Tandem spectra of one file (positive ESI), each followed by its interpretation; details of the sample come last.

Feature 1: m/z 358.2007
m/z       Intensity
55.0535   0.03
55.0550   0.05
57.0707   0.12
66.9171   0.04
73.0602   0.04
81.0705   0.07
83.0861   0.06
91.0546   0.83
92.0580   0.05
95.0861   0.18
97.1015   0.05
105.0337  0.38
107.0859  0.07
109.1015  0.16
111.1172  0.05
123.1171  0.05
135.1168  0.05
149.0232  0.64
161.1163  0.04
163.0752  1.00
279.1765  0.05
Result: Tentative composition C21H28NO4+. Confidence 0.75. Observed at 5.7 min.
Peaks:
- 55.0550: C4H7+
- 57.0707: C4H9+
- 81.0705: C6H9+
- 83.0861: C6H11+
- 91.0546: C7H7+
- 95.0861: C7H11+
- 97.1015: C7H13+
- 105.0337: C7H5O+
- 107.0859: C8H11+
- 109.1015: C8H13+
- 111.1172: C8H15+
- 123.1171: C9H15+
- 135.1168: C10H15+
- 149.0232: C8H5O3+
- 163.0752: C10H11O2+ loss of C11H17NO2

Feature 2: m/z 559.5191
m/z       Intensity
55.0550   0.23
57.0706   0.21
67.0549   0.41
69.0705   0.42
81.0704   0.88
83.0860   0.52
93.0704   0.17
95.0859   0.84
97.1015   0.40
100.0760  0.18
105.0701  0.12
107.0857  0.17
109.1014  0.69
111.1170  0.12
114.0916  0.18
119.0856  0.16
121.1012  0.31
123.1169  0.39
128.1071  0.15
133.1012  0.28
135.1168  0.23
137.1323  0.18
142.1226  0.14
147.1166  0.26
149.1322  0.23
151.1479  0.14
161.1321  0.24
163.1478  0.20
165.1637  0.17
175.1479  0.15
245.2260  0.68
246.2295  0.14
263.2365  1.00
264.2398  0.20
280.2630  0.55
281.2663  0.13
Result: The ion is C36H67N2O2+. Confidence 0.95. Observed at 6.2 min.
Peaks:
- 55.0550: C4H7+
- 57.0706: C4H9+
- 67.0549: C5H7+
- 69.0705: C5H9+
- 81.0704: C6H9+
- 83.0860: C6H11+
- 93.0704: C7H9+
- 95.0859: C7H11+
- 97.1015: C7H13+
- 100.0760: C5H10NO+
- 105.0701: C8H9+
- 107.0857: C8H11+
- 109.1014: C8H13+
- 111.1170: C8H15+
- 114.0916: C6H12NO+
- 119.0856: C9H11+
- 121.1012: C9H13+
- 123.1169: C9H15+
- 128.1071: C7H14NO+
- 133.1012: C10H13+
- 135.1168: C10H15+
- 137.1323: C10H17+
- 142.1226: C8H16NO+
- 147.1166: C11H15+
- 149.1322: C11H17+
- 151.1479: C11H19+
- 161.1321: C12H17+
- 163.1478: C12H19+
- 165.1637: C12H21+
- 175.1479: C13H19+
- 245.2260: C18H29+
- 263.2365: C18H31O+
- 280.2630: C18H34NO+

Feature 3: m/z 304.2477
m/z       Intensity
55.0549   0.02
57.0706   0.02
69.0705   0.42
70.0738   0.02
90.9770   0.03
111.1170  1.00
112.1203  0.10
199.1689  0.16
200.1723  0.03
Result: The ion is C16H34NO4+. Class: Carboxylic acids and derivatives. Confidence 1.00. Observed at 6.1 min.
Peaks:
- 69.0705: C5H9+
- 111.1170: C8H15+ loss of C8H19NO4
- 199.1689: C12H23O2+ loss of C4H11NO2

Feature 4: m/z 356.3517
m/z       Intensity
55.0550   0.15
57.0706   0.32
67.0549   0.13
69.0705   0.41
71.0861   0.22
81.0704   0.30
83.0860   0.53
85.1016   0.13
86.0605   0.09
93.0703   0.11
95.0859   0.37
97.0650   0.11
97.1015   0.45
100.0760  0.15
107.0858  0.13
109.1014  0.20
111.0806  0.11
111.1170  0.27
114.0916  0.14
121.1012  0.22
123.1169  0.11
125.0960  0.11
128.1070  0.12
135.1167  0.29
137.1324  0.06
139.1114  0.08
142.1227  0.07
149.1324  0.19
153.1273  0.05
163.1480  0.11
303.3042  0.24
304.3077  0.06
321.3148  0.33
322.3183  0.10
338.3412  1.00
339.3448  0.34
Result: C22H46NO2+; most likely C22H45NO2 as [M+H]+. No structure assigned. Confidence 0.92. Observed at 6.5 min.
Peaks:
- 55.0550: C4H7+
- 57.0706: C4H9+
- 67.0549: C5H7+
- 69.0705: C5H9+
- 71.0861: C5H11+
- 81.0704: C6H9+
- 83.0860: C6H11+
- 85.1016: C6H13+
- 86.0605: C4H8NO+
- 93.0703: C7H9+
- 95.0859: C7H11+
- 97.0650: C6H9O+
- 97.1015: C7H13+
- 100.0760: C5H10NO+
- 107.0858: C8H11+
- 109.1014: C8H13+
- 111.0806: C7H11O+
- 111.1170: C8H15+
- 114.0916: C6H12NO+
- 121.1012: C9H13+
- 123.1169: C9H15+
- 125.0960: C8H13O+
- 128.1070: C7H14NO+
- 135.1167: C10H15+
- 137.1324: C10H17+
- 139.1114: C9H15O+
- 142.1227: C8H16NO+
- 149.1324: C11H17+
- 153.1273: C10H17O+
- 163.1480: C12H19+ loss of C10H27NO2
- 303.3042: C22H39+ loss of 2 H2O + NH3
- 321.3148: C22H41O+ loss of H2O + NH3
- 338.3412: C22H44NO+ loss of H2O

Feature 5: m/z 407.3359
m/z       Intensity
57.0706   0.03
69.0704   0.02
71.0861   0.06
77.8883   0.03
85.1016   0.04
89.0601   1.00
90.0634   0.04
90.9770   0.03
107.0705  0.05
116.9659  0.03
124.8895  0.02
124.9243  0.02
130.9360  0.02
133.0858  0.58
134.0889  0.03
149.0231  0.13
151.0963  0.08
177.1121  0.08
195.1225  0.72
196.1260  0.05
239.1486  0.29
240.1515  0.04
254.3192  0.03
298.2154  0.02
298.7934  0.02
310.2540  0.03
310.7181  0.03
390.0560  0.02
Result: Level 3: C22H46O6 | [M+H]+ | Laureth-5 or isomer | C(COCCOCCO)OCCOCCOCCCCCCCCCCCC Chain, branch and double-bond positions are not determined. Observed at 6.0 min.
Peaks:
- 57.0706: C4H9+
- 71.0861: C5H11+
- 85.1016: C6H13+
- 151.0963: C6H15O4+
- 195.1225: C8H19O5+
- 239.1486: C10H23O6+ loss of C12H24

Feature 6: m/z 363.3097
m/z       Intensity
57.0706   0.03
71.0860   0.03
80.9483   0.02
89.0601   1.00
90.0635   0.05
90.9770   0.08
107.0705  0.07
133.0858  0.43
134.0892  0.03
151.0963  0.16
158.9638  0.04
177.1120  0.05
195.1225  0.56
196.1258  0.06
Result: C20H43O5+; most likely C20H42O5 as [M+H]+. No structure assigned. Class: Organooxygen compounds. Confidence 0.98. Observed at 6.0 min.
Chance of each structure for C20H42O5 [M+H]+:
- 3,6,9,12-Tetraoxatetracosan-1-ol, CCCCCCCCCCCCOCCOCCOCCOCCO, p=30%
- 2-[2-[2-[2-(3-methylundecoxy)ethoxy]ethoxy]ethoxy]ethanol, CCCCCCCCC(C)CCOCCOCCOCCOCCO, p=3%
- 2-[2-[2-(2-dodecan-2-yloxyethoxy)ethoxy]ethoxy]ethanol, CCCCCCCCCCC(C)OCCOCCOCCOCCO, p=3%
- other, p=64%
Peaks:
- 107.0705: C4H11O3+
- 151.0963: C6H15O4+
- 195.1225: C8H19O5+ loss of C12H24

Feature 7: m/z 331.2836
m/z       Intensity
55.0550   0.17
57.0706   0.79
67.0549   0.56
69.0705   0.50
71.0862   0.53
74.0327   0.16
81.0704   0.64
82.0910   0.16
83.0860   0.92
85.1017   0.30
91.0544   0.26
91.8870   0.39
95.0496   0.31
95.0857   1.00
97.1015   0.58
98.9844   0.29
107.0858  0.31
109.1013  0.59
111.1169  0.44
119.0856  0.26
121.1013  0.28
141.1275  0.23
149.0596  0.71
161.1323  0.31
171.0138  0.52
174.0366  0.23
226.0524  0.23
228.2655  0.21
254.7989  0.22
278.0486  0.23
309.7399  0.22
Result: C19H39O4+; most likely C19H38O4 as [M+H]+. No structure assigned. Confidence 0.95. Observed at 5.9 min.
Peaks:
- 55.0550: C4H7+
- 57.0706: C4H9+
- 67.0549: C5H7+
- 69.0705: C5H9+
- 71.0862: C5H11+
- 81.0704: C6H9+
- 83.0860: C6H11+
- 85.1017: C6H13+
- 91.0544: C7H7+
- 95.0496: C6H7O+
- 95.0857: C7H11+
- 97.1015: C7H13+
- 107.0858: C8H11+
- 109.1013: C8H13+
- 111.1169: C8H15+
- 119.0856: C9H11+
- 121.1013: C9H13+
- 141.1275: C9H17O+ loss of C10H22O3
- 161.1323: C12H17+ loss of C7H22O4

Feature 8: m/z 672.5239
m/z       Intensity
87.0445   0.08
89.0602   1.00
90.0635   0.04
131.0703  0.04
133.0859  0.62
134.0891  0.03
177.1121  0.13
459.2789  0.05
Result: C34H74NO11+; most likely C34H70O11 as [M+NH4]+. No structure assigned. Confidence 0.91. Observed at 6.5 min.
Chance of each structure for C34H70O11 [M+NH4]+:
- CCCCCCCCCCCCCCOCCOCCOCCOCCOCCOCCOCCOCCOCCOCCO, p=28%
- CCCCCCCCCCCCC(C)OCCOCCOCCOCCOCCOCCOCCOCCOCCOCCO (in silico), p=5%
- other, p=67%
Peaks:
- 87.0445: C4H7O2+
- 89.0602: C4H9O2+
- 133.0859: C6H13O3+
- 177.1121: C8H17O4+

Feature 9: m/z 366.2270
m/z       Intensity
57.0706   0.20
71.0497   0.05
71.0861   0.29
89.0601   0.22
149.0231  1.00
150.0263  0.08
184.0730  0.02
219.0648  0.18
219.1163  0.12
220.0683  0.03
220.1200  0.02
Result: C20H32NO5+; most likely C20H28O5 as [M+NH4]+. No structure assigned. Class: Benzene and substituted derivatives. Confidence 0.98. Observed at 6.1 min.
Peaks:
- 57.0706: C4H9+
- 71.0497: C4H7O+
- 71.0861: C5H11+
- 149.0231: C8H5O3+
- 219.1163: C17H15+ loss of C3H17NO5

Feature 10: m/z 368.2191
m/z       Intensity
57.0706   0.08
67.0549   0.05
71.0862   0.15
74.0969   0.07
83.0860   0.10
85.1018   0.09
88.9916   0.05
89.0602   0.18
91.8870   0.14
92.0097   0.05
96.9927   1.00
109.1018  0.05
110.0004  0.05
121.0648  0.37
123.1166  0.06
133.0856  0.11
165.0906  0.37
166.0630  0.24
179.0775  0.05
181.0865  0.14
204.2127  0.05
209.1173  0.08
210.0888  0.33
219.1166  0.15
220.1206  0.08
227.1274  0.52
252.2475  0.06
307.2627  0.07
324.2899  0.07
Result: The ion is C18H35KNO4+. This ion alone may not settle the call. Confidence 0.92. Observed at 6.0 min.
Peaks:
- 57.0706: C4H9+
- 67.0549: C5H7+
- 71.0862: C5H11+
- 74.0969: C4H12N+
- 83.0860: C6H11+
- 85.1018: C6H13+
- 96.9927: C4HO3+
- 109.1018: C8H13+
- 110.0004: C3H5KNO+
- 121.0648: C8H9O+
- 123.1166: C9H15+
- 165.0906: C10H13O2+
- 166.0630: C7H13KNO+
- 181.0865: C10H13O3+ loss of C8H22KNO
- 210.0888: C9H17KNO2+ loss of C9H18O2
- 227.1274: C12H19O4+ loss of C6H16KN

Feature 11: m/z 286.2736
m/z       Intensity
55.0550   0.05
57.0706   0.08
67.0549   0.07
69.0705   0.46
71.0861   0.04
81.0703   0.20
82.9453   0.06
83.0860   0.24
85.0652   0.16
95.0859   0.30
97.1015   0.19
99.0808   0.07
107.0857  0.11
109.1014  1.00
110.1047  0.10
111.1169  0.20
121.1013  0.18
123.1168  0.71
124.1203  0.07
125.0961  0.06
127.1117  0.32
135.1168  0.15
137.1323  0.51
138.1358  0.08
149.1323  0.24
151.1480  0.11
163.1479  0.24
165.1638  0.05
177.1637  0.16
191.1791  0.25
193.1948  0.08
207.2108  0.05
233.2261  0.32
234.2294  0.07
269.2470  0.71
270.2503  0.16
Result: C17H36NO2+; most likely C17H32O2 as [M+NH4]+. No structure assigned. Confidence 0.96. Observed at 5.7 min.
Peaks:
- 55.0550: C4H7+
- 57.0706: C4H9+
- 67.0549: C5H7+
- 69.0705: C5H9+
- 71.0861: C5H11+
- 81.0703: C6H9+
- 83.0860: C6H11+
- 85.0652: C5H9O+
- 95.0859: C7H11+ loss of C10H25NO2
- 97.1015: C7H13+ loss of C10H23NO2
- 99.0808: C6H11O+ loss of C11H25NO
- 107.0857: C8H11+ loss of C9H25NO2
- 109.1014: C8H13+ loss of C9H23NO2
- 111.1169: C8H15+ loss of C9H21NO2
- 121.1013: C9H13+ loss of C8H23NO2
- 123.1168: C9H15+ loss of C8H21NO2
- 125.0961: C8H13O+ loss of C9H23NO
- 127.1117: C8H15O+ loss of C9H21NO
- 135.1168: C10H15+ loss of C7H21NO2
- 137.1323: C10H17+ loss of C7H19NO2
- 149.1323: C11H17+ loss of C6H19NO2
- 151.1480: C11H19+ loss of C6H17NO2
- 191.1791: C14H23+ loss of C3H13NO2
- 193.1948: C14H25+ loss of C3H11NO2
- 207.2108: C15H27+ loss of C2H9NO2
- 233.2261: C17H29+ loss of 2 H2O + NH3
- 269.2470: C17H33O2+ loss of NH3

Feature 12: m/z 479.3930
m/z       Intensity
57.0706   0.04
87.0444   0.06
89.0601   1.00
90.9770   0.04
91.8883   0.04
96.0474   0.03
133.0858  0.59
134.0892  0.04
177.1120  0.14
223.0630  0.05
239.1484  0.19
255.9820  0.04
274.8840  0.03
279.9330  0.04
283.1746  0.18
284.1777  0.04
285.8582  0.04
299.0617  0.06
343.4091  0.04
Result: C26H55O7+; most likely C26H54O7 as [M+H]+. No structure assigned. Confidence 0.96. Observed at 6.6 min.
Chance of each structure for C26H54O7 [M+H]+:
- 3,6,9,12,15,18-Hexaoxadotriacontan-1-ol, CCCCCCCCCCCCCCOCCOCCOCCOCCOCCOCCO, p=29%
- CCCCCCCCCCCCC(C)OCCOCCOCCOCCOCCOCCO (in silico), p=5%
- other, p=66%
Peaks:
- 87.0444: C4H7O2+
- 239.1484: C10H23O6+
- 283.1746: C12H27O7+ loss of C14H28

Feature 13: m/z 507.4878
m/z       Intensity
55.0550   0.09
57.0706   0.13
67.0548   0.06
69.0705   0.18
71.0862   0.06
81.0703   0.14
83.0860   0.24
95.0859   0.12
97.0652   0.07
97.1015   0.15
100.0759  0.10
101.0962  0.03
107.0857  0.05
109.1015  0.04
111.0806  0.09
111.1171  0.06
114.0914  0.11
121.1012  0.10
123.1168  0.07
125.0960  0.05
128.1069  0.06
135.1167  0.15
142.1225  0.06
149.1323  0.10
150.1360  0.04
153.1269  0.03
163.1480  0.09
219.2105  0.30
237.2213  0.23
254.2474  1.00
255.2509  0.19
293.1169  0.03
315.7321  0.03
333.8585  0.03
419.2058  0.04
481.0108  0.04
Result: The ion is C32H63N2O2+. Confidence 0.92. Observed at 6.0 min.
Peaks:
- 55.0550: C4H7+
- 57.0706: C4H9+
- 67.0548: C5H7+
- 69.0705: C5H9+
- 71.0862: C5H11+
- 81.0703: C6H9+
- 83.0860: C6H11+
- 95.0859: C7H11+
- 97.0652: C6H9O+
- 97.1015: C7H13+
- 100.0759: C5H10NO+
- 107.0857: C8H11+
- 111.0806: C7H11O+
- 111.1171: C8H15+
- 114.0914: C6H12NO+
- 121.1012: C9H13+
- 123.1168: C9H15+
- 125.0960: C8H13O+
- 128.1069: C7H14NO+
- 135.1167: C10H15+
- 142.1225: C8H16NO+
- 149.1323: C11H17+
- 163.1480: C12H19+
- 219.2105: C16H27+
- 237.2213: C16H29O+
- 254.2474: C16H32NO+

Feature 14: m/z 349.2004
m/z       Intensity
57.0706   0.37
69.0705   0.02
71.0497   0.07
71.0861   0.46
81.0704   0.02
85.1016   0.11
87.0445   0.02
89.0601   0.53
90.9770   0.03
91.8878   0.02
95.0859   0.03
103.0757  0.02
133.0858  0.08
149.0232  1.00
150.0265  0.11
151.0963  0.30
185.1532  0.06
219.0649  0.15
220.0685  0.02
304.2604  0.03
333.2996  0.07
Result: C20H29O5+; most likely C20H28O5 as [M+H]+. No structure assigned. Confidence 0.98. Observed at 6.1 min.
Peaks:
- 57.0706: C4H9+
- 71.0497: C4H7O+
- 71.0861: C5H11+
- 85.1016: C6H13+
- 149.0232: C8H5O3+
- 151.0963: C6H15O4+ loss of C14H14O
- 185.1532: C11H21O2+ loss of C9H8O3
- 219.0649: C12H11O4+ loss of C8H18O

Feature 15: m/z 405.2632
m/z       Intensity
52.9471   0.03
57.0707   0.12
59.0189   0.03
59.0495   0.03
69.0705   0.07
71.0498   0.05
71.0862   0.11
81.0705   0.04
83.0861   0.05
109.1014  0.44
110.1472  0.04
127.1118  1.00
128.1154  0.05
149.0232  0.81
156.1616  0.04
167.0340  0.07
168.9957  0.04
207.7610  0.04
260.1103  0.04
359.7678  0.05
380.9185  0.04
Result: C24H37O5+; most likely C24H36O5 as [M+H]+. No structure assigned. Confidence 0.94. Observed at 6.5 min.
Peaks:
- 57.0707: C4H9+
- 69.0705: C5H9+
- 71.0498: C4H7O+
- 71.0862: C5H11+
- 83.0861: C6H11+
- 109.1014: C8H13+
- 127.1118: C8H15O+
- 149.0232: C8H5O3+
- 167.0340: C8H7O4+

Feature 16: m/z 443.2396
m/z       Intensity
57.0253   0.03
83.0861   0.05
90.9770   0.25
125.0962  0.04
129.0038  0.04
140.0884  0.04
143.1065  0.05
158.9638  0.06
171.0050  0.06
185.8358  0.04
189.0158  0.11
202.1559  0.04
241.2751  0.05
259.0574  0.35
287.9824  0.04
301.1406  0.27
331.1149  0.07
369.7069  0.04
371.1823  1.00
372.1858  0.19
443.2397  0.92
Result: C24H36NaO6+; most likely C24H36O6 as [M+Na]+. No structure assigned. Confidence 0.91. Observed at 6.2 min.
Peaks:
- 83.0861: C6H11+
- 125.0962: C8H13O+
- 143.1065: C8H15O2+
- 189.0158: C8H6NaO4+
- 259.0574: C12H12NaO5+ loss of C12H24O
- 301.1406: C16H22NaO4+ loss of C8H14O2
- 331.1149: C16H20NaO6+ loss of C8H16
- 371.1823: C20H28NaO5+ loss of C4H8O
- 443.2397: C24H36NaO6+ (precursor)

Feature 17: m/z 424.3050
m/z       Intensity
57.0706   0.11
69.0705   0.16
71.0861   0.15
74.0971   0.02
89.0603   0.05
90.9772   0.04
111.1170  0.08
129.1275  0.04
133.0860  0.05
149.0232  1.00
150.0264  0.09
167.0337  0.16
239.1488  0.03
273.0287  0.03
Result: C24H42NO5+; most likely C24H38O5 as [M+NH4]+. No structure assigned. Class: Benzene and substituted derivatives. Confidence 0.98. Observed at 6.4 min.
Peaks:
- 57.0706: C4H9+
- 69.0705: C5H9+
- 71.0861: C5H11+
- 111.1170: C8H15+
- 129.1275: C8H17O+
- 149.0232: C8H5O3+
- 167.0337: C8H7O4+

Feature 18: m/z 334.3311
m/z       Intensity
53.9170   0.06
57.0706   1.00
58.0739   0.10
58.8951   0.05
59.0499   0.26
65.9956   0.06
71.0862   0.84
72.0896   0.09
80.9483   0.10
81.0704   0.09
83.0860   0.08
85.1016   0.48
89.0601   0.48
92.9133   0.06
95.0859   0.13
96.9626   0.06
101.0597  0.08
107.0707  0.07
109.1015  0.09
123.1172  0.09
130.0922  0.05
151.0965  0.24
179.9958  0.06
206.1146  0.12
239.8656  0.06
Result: C19H44NO3+; most likely C19H40O3 as [M+NH4]+. No structure assigned. Confidence 0.90. Observed at 6.4 min.
Peaks:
- 57.0706: C4H9+
- 59.0499: C3H7O+
- 71.0862: C5H11+
- 81.0704: C6H9+
- 83.0860: C6H11+
- 85.1016: C6H13+
- 95.0859: C7H11+
- 101.0597: C5H9O2+
- 107.0707: C4H11O3+
- 109.1015: C8H13+
- 123.1172: C9H15+

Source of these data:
Instrument: Q Exactive
Study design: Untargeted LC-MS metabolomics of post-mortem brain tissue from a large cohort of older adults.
Sample metadata: run type: standard; material: standard mix
Study: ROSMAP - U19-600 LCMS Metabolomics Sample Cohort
Keywords: brain
